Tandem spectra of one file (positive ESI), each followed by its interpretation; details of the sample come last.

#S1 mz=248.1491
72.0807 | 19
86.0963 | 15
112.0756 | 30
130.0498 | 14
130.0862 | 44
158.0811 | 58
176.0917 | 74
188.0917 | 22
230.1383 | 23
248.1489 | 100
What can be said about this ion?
C11H22NO5+; most likely C11H21NO5 as [M+H]+. No structure assigned. Class: Carboxylic acids and derivatives. Eluted at 0.4 min.
Peak formulas, by exact mass: 72.0807: C4H10N+ | 86.0963: C5H12N+ | 112.0756: C6H10NO+ | 130.0498: C5H8NO3+ | 130.0862: C6H12NO2+ | 158.0811: C7H12NO3+ | 176.0917: C7H14NO4+ | 188.0917: C8H14NO4+ | 230.1383: C11H20NO4+ | 248.1489: C11H22NO5+ (precursor)

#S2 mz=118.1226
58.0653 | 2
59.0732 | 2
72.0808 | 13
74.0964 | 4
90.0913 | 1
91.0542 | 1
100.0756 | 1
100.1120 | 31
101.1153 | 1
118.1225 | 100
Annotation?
Composition C6H16NO+; not identified further. Eluted at 0.4 min.
Peak formulas, by exact mass: 58.0653: C3H8N+ | 72.0808: C4H10N+ | 74.0964: C4H12N+ | 90.0913: C4H12NO+ | 100.1120: C6H14N+ | 118.1225: C6H16NO+ (precursor)

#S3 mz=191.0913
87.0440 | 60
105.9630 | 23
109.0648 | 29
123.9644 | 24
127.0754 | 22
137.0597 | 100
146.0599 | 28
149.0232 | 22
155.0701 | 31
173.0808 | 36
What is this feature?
Composition C8H15O5+; not identified further. Eluted at 0.5 min.
Peak formulas, by exact mass: 87.0440: C4H7O2+ | 109.0648: C7H9O+ | 127.0754: C7H11O2+ | 137.0597: C8H9O2+ | 155.0701: C8H11O3+ | 173.0808: C8H13O4+

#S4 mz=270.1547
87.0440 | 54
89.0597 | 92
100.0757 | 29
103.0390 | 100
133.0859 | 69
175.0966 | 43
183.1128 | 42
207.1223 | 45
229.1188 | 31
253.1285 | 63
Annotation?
Ion formula probably C10H24NO7+. Eluted at 0.6 min.
Peak formulas, by exact mass: 87.0440: C4H7O2+ | 89.0597: C4H9O2+ | 100.0757: C5H10NO+ | 103.0390: C4H7O3+ | 133.0859: C6H13O3+ | 175.0966: C8H15O4+ | 207.1223: C9H19O5+ | 253.1285: C10H21O7+

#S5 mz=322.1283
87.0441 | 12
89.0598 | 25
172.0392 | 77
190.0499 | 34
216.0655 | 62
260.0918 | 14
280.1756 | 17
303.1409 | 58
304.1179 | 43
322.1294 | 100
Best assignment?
C16H20NO6+; most likely C16H19NO6 as [M+H]+. No structure assigned. Eluted at 0.7 min.
Peak formulas, by exact mass: 87.0441: C4H7O2+ | 89.0598: C4H9O2+ | 172.0392: C10H6NO2+ | 190.0499: C10H8NO3+ | 216.0655: C12H10NO3+ | 260.0918: C14H14NO4+ | 304.1179: C16H18NO5+ | 322.1294: C16H20NO6+ (precursor)

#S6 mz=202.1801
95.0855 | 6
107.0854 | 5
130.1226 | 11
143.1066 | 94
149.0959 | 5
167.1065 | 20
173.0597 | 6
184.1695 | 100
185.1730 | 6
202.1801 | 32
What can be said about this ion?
Composition C11H24NO2+; not identified further. Eluted at 2.9 min.
Peak formulas, by exact mass: 95.0855: C7H11+ | 107.0854: C8H11+ | 130.1226: C7H16NO+ | 143.1066: C8H15O2+ | 184.1695: C11H22NO+ | 202.1801: C11H24NO2+ (precursor)

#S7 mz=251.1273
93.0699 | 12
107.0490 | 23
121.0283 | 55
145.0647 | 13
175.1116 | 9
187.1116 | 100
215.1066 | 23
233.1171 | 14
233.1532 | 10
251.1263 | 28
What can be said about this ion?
Composition C14H19O4+; not identified further. Eluted at 4.3 min.
Peak formulas, by exact mass: 93.0699: C7H9+ | 107.0490: C7H7O+ | 121.0283: C7H5O2+ | 145.0647: C10H9O+ | 175.1116: C12H15O+ | 187.1116: C13H15O+ | 215.1066: C14H15O2+ | 233.1171: C14H17O3+ | 251.1263: C14H19O4+ (precursor)

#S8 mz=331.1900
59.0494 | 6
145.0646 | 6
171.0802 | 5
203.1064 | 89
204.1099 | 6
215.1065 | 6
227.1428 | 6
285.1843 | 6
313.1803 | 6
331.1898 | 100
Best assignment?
Composition C20H27O4+; not identified further. Eluted at 4.8 min.
Peak formulas, by exact mass: 59.0494: C3H7O+ | 145.0646: C10H9O+ | 171.0802: C12H11O+ | 203.1064: C13H15O2+ | 215.1065: C14H15O2+ | 227.1428: C16H19O+ | 285.1843: C19H25O2+ | 313.1803: C20H25O3+ | 331.1898: C20H27O4+ (precursor)

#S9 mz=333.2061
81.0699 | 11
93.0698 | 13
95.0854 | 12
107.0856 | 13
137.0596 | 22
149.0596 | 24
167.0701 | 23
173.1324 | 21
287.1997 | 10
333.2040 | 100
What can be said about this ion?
Composition C20H29O4+; not identified further. Eluted at 5.1 min.
Peak formulas, by exact mass: 81.0699: C6H9+ | 93.0698: C7H9+ | 95.0854: C7H11+ | 107.0856: C8H11+ | 137.0596: C8H9O2+ | 149.0596: C9H9O2+ | 167.0701: C9H11O3+ | 173.1324: C13H17+ | 287.1997: C19H27O2+ | 333.2040: C20H29O4+ (precursor)

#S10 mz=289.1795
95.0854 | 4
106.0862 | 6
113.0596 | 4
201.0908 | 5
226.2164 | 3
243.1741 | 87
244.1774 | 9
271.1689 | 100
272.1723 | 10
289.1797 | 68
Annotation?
C18H25O3+; most likely C18H24O3 as [M+H]+. No structure assigned. Eluted at 5.9 min.
Peak formulas, by exact mass: 113.0596: C6H9O2+ | 201.0908: C13H13O2+ | 243.1741: C17H23O+ | 271.1689: C18H23O2+ | 289.1797: C18H25O3+ (precursor)

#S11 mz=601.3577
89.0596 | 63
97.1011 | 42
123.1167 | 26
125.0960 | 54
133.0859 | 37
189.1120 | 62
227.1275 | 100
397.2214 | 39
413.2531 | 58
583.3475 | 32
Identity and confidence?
Ion formula probably C31H53O11+. This ion alone may not settle the call. Eluted at 6.2 min.
Peak formulas, by exact mass: 89.0596: C4H9O2+ | 97.1011: C7H13+ | 123.1167: C9H15+ | 125.0960: C8H13O+ | 133.0859: C6H13O3+ | 189.1120: C9H17O4+ | 227.1275: C12H19O4+ | 397.2214: C21H33O7+ | 413.2531: C22H37O7+ | 583.3475: C31H51O10+

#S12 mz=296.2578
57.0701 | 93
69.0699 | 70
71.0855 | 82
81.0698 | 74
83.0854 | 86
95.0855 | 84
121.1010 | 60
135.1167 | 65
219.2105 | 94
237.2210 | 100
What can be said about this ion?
Composition C18H34NO2+; not identified further. Eluted at 6.3 min.
Peak formulas, by exact mass: 57.0701: C4H9+ | 69.0699: C5H9+ | 71.0855: C5H11+ | 81.0698: C6H9+ | 83.0854: C6H11+ | 95.0855: C7H11+ | 121.1010: C9H13+ | 135.1167: C10H15+ | 219.2105: C16H27+ | 237.2210: C16H29O+

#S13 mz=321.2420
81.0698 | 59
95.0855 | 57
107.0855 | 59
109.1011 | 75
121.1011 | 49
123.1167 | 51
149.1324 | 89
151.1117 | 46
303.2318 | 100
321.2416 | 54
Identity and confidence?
C20H33O3+; most likely C20H32O3 as [M+H]+. No structure assigned. Class: Prenol lipids. Eluted at 6.3 min.
Peak formulas, by exact mass: 81.0698: C6H9+ | 95.0855: C7H11+ | 107.0855: C8H11+ | 109.1011: C8H13+ | 121.1011: C9H13+ | 123.1167: C9H15+ | 149.1324: C11H17+ | 151.1117: C10H15O+ | 303.2318: C20H31O2+ | 321.2416: C20H33O3+ (precursor)

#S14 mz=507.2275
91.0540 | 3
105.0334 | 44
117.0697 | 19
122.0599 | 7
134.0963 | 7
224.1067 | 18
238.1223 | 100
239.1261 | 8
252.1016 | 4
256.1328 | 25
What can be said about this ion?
Neutral formula C32H30N2O4 ([M+H]+); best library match Asperphenamate, SMILES O=C(NC(COC(=O)C(Cc1ccccc1)NC(=O)c1ccccc1)Cc1ccccc1)c1ccccc1. No standard was run, so an isomer is possible. Class: Carboxylic acids and derivatives. Eluted at 6.4 min.
Peak formulas, by exact mass: 105.0334: C7H5O+ benzoyl | 117.0697: C9H9+ | 122.0599: C7H8NO+ (*NC(=O)c1ccccc1) | 134.0963: C9H12N+ | 224.1067: C15H14NO+ (*C(Cc1ccccc1)NC(=O)c1ccccc1) | 238.1223: C16H16NO+ (*CC(Cc1ccccc1)NC(=O)c1ccccc1) | 252.1016: C16H14NO2+ | 256.1328: C16H18NO2+

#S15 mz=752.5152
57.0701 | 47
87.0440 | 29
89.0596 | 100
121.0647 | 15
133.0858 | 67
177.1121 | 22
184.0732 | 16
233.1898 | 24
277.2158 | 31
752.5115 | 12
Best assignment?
C38H74NO13+; most likely C38H70O13 as [M+NH4]+. No structure assigned. Class: Benzene and substituted derivatives. Eluted at 6.6 min.
Candidates for C38H70O13 [M+NH4]+, with the chance of each: CC(C)(C)CC(C)(C)c1ccc(OCCOCCOCCOCCOCCOCCOCCOCCOCCOCCOCCOCCO)cc1, p=48% | CCCCCCCCc1ccc(OCCOCCOCCOCCOCCOCCOCCOCCOCCOCCOCCOCCO)cc1, p=9% | other, p=43%
Peak formulas, by exact mass: 57.0701: C4H9+ | 87.0440: C4H7O2+ | 89.0596: C4H9O2+ | 121.0647: C8H9O+ | 133.0858: C6H13O3+ | 177.1121: C8H17O4+ | 184.0732: C9H12O4+• | 233.1898: C16H25O+ | 277.2158: C18H29O2+ | 752.5115: C38H74NO13+ (precursor)

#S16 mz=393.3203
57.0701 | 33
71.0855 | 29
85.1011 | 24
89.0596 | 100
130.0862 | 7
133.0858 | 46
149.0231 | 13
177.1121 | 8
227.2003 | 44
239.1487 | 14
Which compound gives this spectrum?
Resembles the [M+H]+ spectrum of Laureth-5 (CCCCCCCCCCCCOCCOCCOCCOCCOCCO, m/z 407.3367); the precursor differs by -CH2. 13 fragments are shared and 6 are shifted. Likely C21H44O6, observed as [M+H]+. The scaffold is a hypothesis. Eluted at 7.0 min.
Peak formulas, by exact mass: 57.0701: C4H9+ | 71.0855: C5H11+ | 85.1011: C6H13+ | 239.1487: C10H23O6+

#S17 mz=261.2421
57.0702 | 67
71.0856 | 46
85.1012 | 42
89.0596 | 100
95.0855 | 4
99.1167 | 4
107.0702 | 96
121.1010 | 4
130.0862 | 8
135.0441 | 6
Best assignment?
C15H33O3+; most likely C15H32O3 as [M+H]+. No structure assigned. Class: Organooxygen compounds. Eluted at 7.0 min.
Candidates for C15H32O3 [M+H]+, with the chance of each: 2-(2-undecoxyethoxy)ethanol, CCCCCCCCCCCOCCOCCO, p=43% | other, p=57%
Peak formulas, by exact mass: 57.0702: C4H9+ | 71.0856: C5H11+ | 85.1012: C6H13+ | 95.0855: C7H11+ | 99.1167: C7H15+ | 107.0702: C4H11O3+ | 121.1010: C9H13+

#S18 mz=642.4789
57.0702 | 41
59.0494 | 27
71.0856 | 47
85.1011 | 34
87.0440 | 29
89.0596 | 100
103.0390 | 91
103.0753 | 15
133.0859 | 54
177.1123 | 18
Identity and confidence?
Composition C32H68NO11+; not identified further. Class: Carboxylic acids and derivatives. Eluted at 8.0 min.
Peak formulas, by exact mass: 57.0702: C4H9+ | 59.0494: C3H7O+ | 71.0856: C5H11+ | 85.1011: C6H13+ | 87.0440: C4H7O2+ | 89.0596: C4H9O2+ | 103.0390: C4H7O3+ | 103.0753: C5H11O2+ | 133.0859: C6H13O3+ | 177.1123: C8H17O4+

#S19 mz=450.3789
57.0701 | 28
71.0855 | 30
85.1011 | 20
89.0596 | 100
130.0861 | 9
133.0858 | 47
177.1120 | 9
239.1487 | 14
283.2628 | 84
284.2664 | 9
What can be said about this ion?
C24H52NO6+; most likely C24H48O6 as [M+NH4]+. No structure assigned. Eluted at 8.4 min.
Candidates for C24H48O6 [M+NH4]+, with the chance of each: 2-[2-[2-(2-hydroxyethoxy)ethoxy]ethoxy]ethyl hexadecanoate, CCCCCCCCCCCCCCCC(=O)OCCOCCOCCOCCO, p=52% | CCCCCCCCCCCCC=COCCOCCOCCOCCOCCO (in silico), p=3% | other, p=45%
Peak formulas, by exact mass: 57.0701: C4H9+ | 71.0855: C5H11+ | 85.1011: C6H13+ | 239.1487: C10H23O6+

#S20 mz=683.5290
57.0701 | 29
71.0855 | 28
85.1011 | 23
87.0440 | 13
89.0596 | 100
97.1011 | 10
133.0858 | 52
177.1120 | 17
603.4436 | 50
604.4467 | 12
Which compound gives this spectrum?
C36H75O11+; most likely C36H74O11 as [M+H]+. No structure assigned. Class: Organooxygen compounds. Eluted at 8.7 min.
Candidates for C36H74O11 [M+H]+, with the chance of each: CCCCCCCCCCCCCCCCOCCOCCOCCOCCOCCOCCOCCOCCOCCOCCO, p=49% | CCCCCCCCCCCCCCOCC(C)OCC(C)OCCOCCOCCOCCOCCOCCOCCOCCO (in silico), p=3% | other, p=48%
Peak formulas, by exact mass: 57.0701: C4H9+ | 71.0855: C5H11+ | 85.1011: C6H13+ | 87.0440: C4H7O2+ | 89.0596: C4H9O2+ | 97.1011: C7H13+ | 133.0858: C6H13O3+ | 177.1120: C8H17O4+

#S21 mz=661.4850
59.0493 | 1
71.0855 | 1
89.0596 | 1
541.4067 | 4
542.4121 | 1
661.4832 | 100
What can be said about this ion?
C34H70NaO10+; most likely C34H70O10 as [M+Na]+. No structure assigned. Class: Organooxygen compounds. This ion alone may not settle the call. Eluted at 8.7 min.
Peak formulas, by exact mass: 59.0493: C3H7O+ | 71.0855: C5H11+ | 541.4067: C29H58NaO7+ | 661.4832: C34H70NaO10+ (precursor)

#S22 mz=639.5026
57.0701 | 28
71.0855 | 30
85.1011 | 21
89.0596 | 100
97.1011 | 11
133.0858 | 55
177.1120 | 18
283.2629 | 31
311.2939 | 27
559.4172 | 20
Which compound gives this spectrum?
C34H71O10+; most likely C34H70O10 as [M+H]+. No structure assigned. Class: Organooxygen compounds. Eluted at 8.7 min.
Candidates for C34H70O10 [M+H]+, with the chance of each: CCCCCCCCCCCCCCCCOCCOCCOCCOCCOCCOCCOCCOCCOCCO, p=53% | other, p=47%
Peak formulas, by exact mass: 57.0701: C4H9+ | 71.0855: C5H11+ | 85.1011: C6H13+ | 97.1011: C7H13+ | 283.2629: C18H35O2+ | 311.2939: C20H39O2+

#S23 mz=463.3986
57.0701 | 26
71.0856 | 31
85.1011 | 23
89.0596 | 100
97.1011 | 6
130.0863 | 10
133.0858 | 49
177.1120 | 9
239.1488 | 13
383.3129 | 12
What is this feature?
C26H55O6+; most likely C26H54O6 as [M+H]+. No structure assigned. Eluted at 8.8 min.
Candidates for C26H54O6 [M+H]+, with the chance of each: 2-[2-[2-[2-(2-hexadecoxyethoxy)ethoxy]ethoxy]ethoxy]ethanol, CCCCCCCCCCCCCCCCOCCOCCOCCOCCOCCO, p=49% | other, p=51%
Peak formulas, by exact mass: 57.0701: C4H9+ | 71.0856: C5H11+ | 85.1011: C6H13+ | 97.1011: C7H13+ | 239.1488: C10H23O6+

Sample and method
Source given for the study: built environment
Acquired on: Q Exactive
Material: wood surface swab
Surface location: Female Statue
Extract: 50% ethanol
Method: C18 positive ESI Q Exactive Plus
Setting: teaching building
Title: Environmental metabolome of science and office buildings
